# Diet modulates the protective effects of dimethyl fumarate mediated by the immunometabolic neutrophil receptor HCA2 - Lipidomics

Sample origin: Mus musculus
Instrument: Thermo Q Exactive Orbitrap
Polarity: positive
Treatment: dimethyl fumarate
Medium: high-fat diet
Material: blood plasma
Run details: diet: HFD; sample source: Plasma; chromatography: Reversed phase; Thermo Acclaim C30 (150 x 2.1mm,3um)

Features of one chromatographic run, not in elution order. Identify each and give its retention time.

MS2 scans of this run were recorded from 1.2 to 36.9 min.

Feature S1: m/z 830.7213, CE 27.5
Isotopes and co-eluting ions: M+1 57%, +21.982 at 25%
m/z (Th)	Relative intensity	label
533.4611	100	C34H61O4+
91.9523	58
81.0702	52	C6H9+
184.0742	44
599.5024	42	C39H67O4+
95.0860	35	C7H11+
109.1019	34	C8H13+
67.0546	32	C5H7+
83.0857	29	C6H11+
197.1915	19	C13H25O+
137.1326	19	C10H17+
263.2384	17	C18H31O+
348.4098	14
622.0458	14
171.1637	13
121.1011	13	C9H13+
408.9152	13
138.0639	13
261.7080	13
142.0645	12	C10H8N+
133.1012	12	C10H13+
69.0706	12	C5H9+
Assignment: Lipid: TG 49:4 (C52H92O6, [M+NH4]+). It comes off at 19.4 min.

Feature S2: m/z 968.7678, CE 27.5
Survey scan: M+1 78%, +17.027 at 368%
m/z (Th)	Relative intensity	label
91.0544	100	C7H7+
67.0546	98	C5H7+
91.9518	97
81.0701	96	C6H9+
119.0862	84	C9H11+
93.0702	82	C7H9+
109.1014	78	C8H13+
95.0860	74	C7H11+
133.1019	63	C10H13+
131.0860	60	C10H11+
121.1015	60	C9H13+
105.0702	54	C8H9+
145.1018	46	C11H13+
79.0545	42	C6H7+
203.1803	41	C15H23+
117.0702	36	C9H9+
900.7007	35	C62H92O4+•
69.0703	34	C5H9+
147.1179	34	C11H15+
161.1330	34	C12H17+
107.0859	33	C8H11+
175.1492	29	C13H19+
Assignment: The ion is C63H102NO6+. Class: Glycerolipids. It comes off at 19.5 min.

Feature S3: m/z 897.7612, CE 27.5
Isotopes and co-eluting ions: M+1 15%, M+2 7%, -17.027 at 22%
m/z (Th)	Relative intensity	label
81.0702	100	C6H9+
93.0703	64	C7H9+
95.0860	58	C7H11+
67.0545	52	C5H7+
600.5050	50	C38H66NO4+
599.4973	46	C34H67N2O6+
601.5134	41	C34H69N2O6+
109.1016	39	C8H13+
121.1016	37	C9H13+
107.0860	37	C8H11+
82.0735	35
135.1171	31	C10H15+
602.5102	28
83.0859	28	C6H11+
91.9489	26
96.0892	26
598.4900	24
338.2779	23
79.0544	22	C6H7+
123.1171	22	C9H15+
69.0701	22	C5H9+
147.1176	21	C11H15+
Assignment: The ion is C56H101N2O6+. Another ion of the same compound would help confirm this. It comes off at 19.5 min.

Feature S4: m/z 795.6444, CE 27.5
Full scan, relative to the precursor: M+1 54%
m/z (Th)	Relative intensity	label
795.6500	100	precursor
513.3932	19
515.4069	17	C31H56NaO4+
491.4112	16
493.4255	15
623.5009	13	C39H68NaO4+ (C10H20O2 lost)
601.5203	10
95.0858	8	C7H11+
155.1433	8	C10H19O+
81.0703	7	C6H9+
91.9525	5
69.0703	5	C5H9+
541.4268	5
109.1019	5	C8H13+
67.0546	4	C5H7+
123.1172	3	C9H15+
57.0704	3	C4H9+
71.0861	3	C5H11+
83.0857	3	C6H11+
85.1015	3	C6H13+
121.1019	3	C9H13+
595.4722	3	C37H64NaO4+
Assignment: Likely formula C49H88O6 ([M+Na]+, ion C49H88NaO6+). Class: Glycerolipids. It comes off at 18.9 min.

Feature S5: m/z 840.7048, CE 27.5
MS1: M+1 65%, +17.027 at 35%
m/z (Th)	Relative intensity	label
495.4431	100	C31H59O4+
95.0862	64	C7H11+
91.9492	54
109.1021	54	C8H13+
81.0704	50	C6H9+
67.0549	44	C5H7+
85.1017	40	C6H13+
83.0859	33	C6H11+
71.0861	32	C5H11+
93.0703	26	C7H9+
623.5029	24	C41H67O4+
183.1763	20	C12H23O+
121.1020	20	C9H13+
133.1019	20	C10H13+
91.0550	20	C7H7+
147.9165	19
123.1177	18	C9H15+
567.4512	18	C33H61NO6+•
131.0863	18	C10H11+
79.0547	17	C6H7+
500.6112	16
97.1020	16	C7H13+
Assignment: Likely formula C53H90O6 ([M+NH4]+, ion C53H94NO6+). Class: Glycerolipids. It comes off at 19.1 min.

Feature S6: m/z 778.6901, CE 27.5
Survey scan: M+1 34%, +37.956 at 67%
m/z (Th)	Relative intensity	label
95.0858	100	C7H11+
561.4856	100	C36H65O4+
481.4240	98	C30H57O4+
91.9491	87
519.4415	66	C33H59O4+
83.0856	59	C6H11+
81.0702	55	C6H9+
97.1017	47	C7H13+
91.9542	45
123.1172	44	C9H15+
57.0702	39	C4H9+
Assignment: Level 3: TG 45:2 | C48H88O6 | [M+NH4]+. It comes off at 19.1 min.

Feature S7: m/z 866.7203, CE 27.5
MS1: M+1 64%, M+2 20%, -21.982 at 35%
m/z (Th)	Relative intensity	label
81.0701	100	C6H9+
95.0859	96	C7H11+
67.0546	63	C5H7+
109.1016	63	C8H13+
337.2744	59	C21H37O3+
121.1016	53	C9H13+
569.4572	45	C37H61O4+
123.1172	44	C9H15+
599.5045	42	C39H67O4+
545.4609	38
93.0701	37	C7H9+
107.0859	37	C8H11+
135.1172	35	C10H15+
133.1018	33	C10H13+
119.0858	32	C9H11+
83.0858	31	C6H11+
519.4413	31	C33H59O4+
203.1801	30	C15H23+
79.0545	28	C6H7+
91.0546	26	C7H7+
69.0702	25	C5H9+
263.2375	23	C18H31O+
Assignment: The ion is C55H96NO6+. Class: Glycerolipids. It comes off at 19.0 min.

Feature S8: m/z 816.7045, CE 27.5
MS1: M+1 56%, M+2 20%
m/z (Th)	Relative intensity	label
495.4427	100	C31H59O4+
95.0858	65	C7H11+
81.0701	42	C6H9+
109.1016	40	C8H13+
57.0704	38	C4H9+
203.1801	37	C15H23+
71.0859	35	C5H11+
257.2119	33	C15H29O3+
67.0546	32	C5H7+
83.0856	31	C6H11+
183.1750	27	C12H23O+
184.0739	25	C9H12O4+•
85.1014	25	C6H13+
313.2752	24	C19H37O3+
133.1016	22	C10H13+
123.1171	22	C9H15+
91.0546	22	C7H7+
269.2264	22	C20H29+
119.0856	20	C9H11+
549.4862	20	C35H65O4+
543.4425	19	C35H59O4+
91.9520	17
Assignment: Likely formula C51H90O6 ([M+NH4]+, ion C51H94NO6+). Class: Glycerolipids. It comes off at 19.4 min.

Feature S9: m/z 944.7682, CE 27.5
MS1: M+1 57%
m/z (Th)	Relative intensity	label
95.0859	100	C7H11+
81.0702	96	C6H9+
91.0545	93	C7H7+
67.0546	86	C5H7+
119.0860	85	C9H11+
93.0703	71	C7H9+
133.1017	68	C10H13+
105.0702	68	C8H9+
109.1015	65	C8H13+
203.1802	63	C15H23+
131.0858	57	C10H11+
79.0545	55	C6H7+
623.5065	55	C41H67O4+
117.0702	48	C9H9+
599.5070	46	C39H67O4+
121.1016	45	C9H13+
313.2759	42	C19H37O3+
107.0858	42	C8H11+
145.1012	40	C11H13+
69.0702	38	C5H9+
83.0858	37	C6H11+
171.1178	36	C13H15+
Assignment: Likely formula C61H98O6 ([M+NH4]+, ion C61H102NO6+). Class: Glycerolipids. It comes off at 19.8 min.

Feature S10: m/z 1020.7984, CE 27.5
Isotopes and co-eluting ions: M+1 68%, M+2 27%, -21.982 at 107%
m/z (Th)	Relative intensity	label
91.0546	100	C7H7+
119.0860	77	C9H11+
81.0701	73	C6H9+
105.0704	67	C8H9+
93.0703	64	C7H9+
131.0860	58	C10H11+
203.1801	55	C15H23+
133.1016	52	C10H13+
95.0859	52	C7H11+
79.0545	49	C6H7+
117.0701	39	C9H9+
387.2902	38	C25H39O3+
145.1017	38	C11H13+
121.1018	38	C9H13+
147.1177	34	C11H15+
107.0858	31	C8H11+
91.9494	23
295.2423	22	C22H31+
171.1175	21	C13H15+
161.1330	21	C12H17+
143.0860	19	C11H11+
109.1017	17	C8H13+
Assignment: Likely formula C67H102O6 ([M+NH4]+, ion C67H106NO6+). Class: Glycerolipids. It comes off at 19.7 min.

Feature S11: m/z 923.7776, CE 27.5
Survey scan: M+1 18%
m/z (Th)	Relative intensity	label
81.0702	100	C6H9+
95.0858	89	C7H11+
67.0546	74	C5H7+
601.5120	54	C38H67NO4+•
109.1016	43	C8H13+
602.5155	43	C38H68NO4+
338.2780	42
121.1016	39	C9H13+
119.0860	39	C9H11+
93.0702	36	C7H9+
133.1017	34	C10H13+
600.5084	34
123.1172	34	C9H15+
204.1836	33
96.0891	32
82.0735	32
91.0546	31	C7H7+
105.0703	31	C8H9+
203.1804	30	C15H23+
79.0545	29	C6H7+
107.0859	29	C8H11+
83.0858	27	C6H11+
Assignment: The ion is C58H103N2O6+. Another ion of the same compound would help confirm this. It comes off at 19.7 min.

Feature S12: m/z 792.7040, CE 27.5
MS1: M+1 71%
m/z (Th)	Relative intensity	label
495.4438	100	C31H59O4+
519.4426	79	C33H59O4+
95.0857	57	C7H11+
575.5047	55	C37H67O4+
91.9528	55
109.1018	47	C8H13+
81.0702	46	C6H9+
57.0704	43	C4H9+
67.0546	35	C5H7+
123.1173	31	C9H15+
521.4572	31	C33H61O4+
71.0858	28	C5H11+
83.0859	27	C6H11+
85.1016	25	C6H13+
135.1166	21	C10H15+
97.1014	20	C7H13+
183.1757	18	C12H23O+
121.1013	18	C9H13+
165.1652	16	C12H21+
288.1907	14
221.2471	12
Assignment: triacylglycerol; TG 46:2; C49H90O6; [M+NH4]+. Sum composition; the individual chains are not resolved. It comes off at 20.0 min.

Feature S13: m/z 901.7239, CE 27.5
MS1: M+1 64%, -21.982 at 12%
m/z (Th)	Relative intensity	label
901.7287	100	precursor
621.4875	19
91.9515	12
619.4695	11
599.5043	9
597.4867	9
647.5034	7
81.0701	7	C6H9+
95.0857	6	C7H11+
623.5050	5
575.5079	4	C37H67O4+
121.1019	4	C9H13+
601.5223	3
123.1176	3	C9H15+
109.1020	3	C8H13+
67.0545	3	C5H7+
83.0859	3	C6H11+
339.2923	2	C21H39O3+
107.0863	2	C8H11+
625.5233	2
69.0703	2	C5H9+
133.1023	2	C10H13+
Assignment: Tentative composition C57H98NaO6+. It comes off at 20.1 min.

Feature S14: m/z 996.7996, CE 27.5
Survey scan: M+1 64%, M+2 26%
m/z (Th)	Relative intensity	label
81.0702	100	C6H9+
649.5206	100	C43H69O4+
95.0859	98	C7H11+
91.0545	76	C7H7+
93.0702	66	C7H9+
119.0860	60	C9H11+
105.0704	57	C8H9+
133.1017	52	C10H13+
107.0859	48	C8H11+
79.0545	45	C6H7+
131.0862	41	C10H11+
109.1015	41	C8H13+
121.1017	40	C9H13+
203.1800	30	C15H23+
145.1020	29	C11H13+
69.0702	28	C5H9+
117.0703	27	C9H9+
123.1173	27	C9H15+
135.1173	25	C10H15+
147.1172	25	C11H15+
83.0858	22	C6H11+
161.1330	21	C12H17+
Assignment: Tentative composition C65H106NO6+. It comes off at 19.9 min.

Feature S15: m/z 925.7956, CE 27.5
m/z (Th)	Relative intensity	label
621.4888	100	C36H65N2O6+
81.0702	73	C6H9+
669.4887	60
95.0858	56	C7H11+
67.0546	47	C5H7+
313.2741	35	C19H37O3+
109.1015	33	C8H13+
121.1020	32	C9H13+
93.0702	30	C7H9+
575.5054	28
91.0545	27	C7H7+
91.9499	27
645.4847	27	C38H65N2O6+
119.0857	26	C9H11+
123.1168	26	C9H15+
647.5072	25
79.0548	24	C6H7+
107.0864	24	C8H11+
327.2322	23	C22H31O2+
69.0705	23	C5H9+
599.5060	22
96.0897	22
Assignment: The ion is C58H105N2O6+. Another ion of the same compound would help confirm this. It comes off at 20.1 min.

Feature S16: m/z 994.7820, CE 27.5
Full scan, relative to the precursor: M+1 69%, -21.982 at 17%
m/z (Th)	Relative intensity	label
91.0545	100	C7H7+
119.0861	96	C9H11+
95.0858	81	C7H11+
133.1017	81	C10H13+
81.0702	81	C6H9+
105.0702	77	C8H9+
203.1800	73	C15H23+
93.0702	71	C7H9+
79.0545	62	C6H7+
131.0859	59	C10H11+
117.0703	46	C9H9+
121.1015	46	C9H13+
107.0858	45	C8H11+
145.1014	45	C11H13+
147.1172	37	C11H15+
109.1016	30	C8H13+
171.1174	30	C13H15+
91.9489	30
269.2279	25	C20H29+
135.1171	24	C10H15+
647.5041	24	C43H67O4+
69.0702	23	C5H9+
Assignment: Lipid: TG 62:13 (C65H100O6, [M+NH4]+). It comes off at 19.4 min.

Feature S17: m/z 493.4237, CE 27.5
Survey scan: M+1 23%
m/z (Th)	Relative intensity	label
95.0859	100	C7H11+
81.0701	82	C6H9+
71.0859	71	C5H11+
493.4240	69	precursor
83.0858	63	C6H11+
85.1014	56	C6H13+
69.0702	54	C5H9+
155.1435	54	C10H19O+
57.0703	50	C4H9+
91.9526	46
109.1014	41	C8H13+
67.0546	39	C5H7+
97.1015	38	C7H13+
121.1016	33	C9H13+
123.1175	26	C9H15+
135.1172	25	C10H15+
93.0369	16
265.2521	15	C18H33O+
183.1754	13	C12H23O+
55.0547	12	C4H7+
308.0417	12
375.8898	11
Assignment: The ion is C31H57O4+. May be an in-source fragment. It comes off at 19.6 min.

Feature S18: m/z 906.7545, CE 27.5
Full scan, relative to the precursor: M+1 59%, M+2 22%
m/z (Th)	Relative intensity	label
81.0701	100	C6H9+
95.0860	82	C7H11+
67.0546	74	C5H7+
109.1016	60	C8H13+
121.1019	57	C9H13+
91.9538	51
93.0703	50	C7H9+
135.1173	48	C10H15+
105.0703	46	C8H9+
91.0546	42	C7H7+
161.1332	40	C12H17+
133.1016	39	C10H13+
107.0862	37	C8H11+
163.1492	37	C12H19+
599.5049	36	C39H67O4+
79.0547	35	C6H7+
609.4893	34	C40H65O4+
337.2743	32	C21H37O3+
69.0701	30	C5H9+
119.0857	28	C9H11+
83.0859	28	C6H11+
123.1175	25	C9H15+
Assignment: triacylglycerol; TG 55:8; C58H96O6; [M+NH4]+. It comes off at 19.5 min.

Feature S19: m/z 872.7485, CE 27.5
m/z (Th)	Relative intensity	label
91.9528	100
184.0735	54	C5H15NO4P+
837.3005	29
571.4720	28
713.3080	26
446.9051	26
428.2263	24
654.5915	24
224.2709	23
148.9707	22
536.6381	21
314.8852	21
Assignment: ether phosphatidylcholine; PC O-43:1; C51H102NO7P; [M+H]+. It comes off at 19.6 min.

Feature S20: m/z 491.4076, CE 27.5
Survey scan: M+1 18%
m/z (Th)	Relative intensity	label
81.0704	100	C6H9+
95.0859	85	C7H11+
71.0858	57	C5H11+
155.1440	54	C10H19O+
67.0546	49	C5H7+
491.4113	41	precursor
57.0704	40	C4H9+
91.9539	40
85.1015	30	C6H13+
123.1175	29	C9H15+
109.1016	22	C8H13+
107.0858	14	C8H11+
83.0856	13	C6H11+
131.1309	13
67.0514	11
59.8984	11
Assignment: The ion is C31H55O4+. It comes off at 19.0 min.

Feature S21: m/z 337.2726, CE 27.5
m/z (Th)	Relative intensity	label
337.2749	100	precursor
95.0858	65	C7H11+
81.0705	61	C6H9+
91.9499	43
67.0547	37	C5H7+
69.0704	36	C5H9+
83.0858	27	C6H11+
109.1019	27	C8H13+
123.1173	23	C9H15+
91.9553	20
121.1015	20	C9H13+
135.1175	17	C10H15+
305.7240	17
190.8511	17
324.0887	14
123.8758	13
276.2979	13
57.0341	13	C3H5O+
55.0549	13	C4H7+
79.0899	11
Assignment: The ion is C21H37O3+. It comes off at 19.7 min.

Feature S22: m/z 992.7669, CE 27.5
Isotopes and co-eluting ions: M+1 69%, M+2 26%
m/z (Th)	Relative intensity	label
91.0545	100	C7H7+
119.0860	78	C9H11+
133.1015	68	C10H13+
93.0702	62	C7H9+
105.0703	61	C8H9+
81.0702	57	C6H9+
79.0545	57	C6H7+
203.1799	55	C15H23+
131.0858	54	C10H11+
95.0859	50	C7H11+
107.0861	47	C8H11+
117.0705	45	C9H9+
121.1014	34	C9H13+
147.1169	34	C11H15+
157.1019	28	C12H13+
385.2736	26	C25H37O3+
671.5054	26	C45H67O4+
185.1333	26	C14H17+
109.1015	26	C8H13+
269.2272	24	C20H29+
145.1017	21	C11H13+
171.1176	20	C13H15+
Assignment: Level 3: TG 62:14 | C65H98O6 | [M+NH4]+. It comes off at 19.0 min.
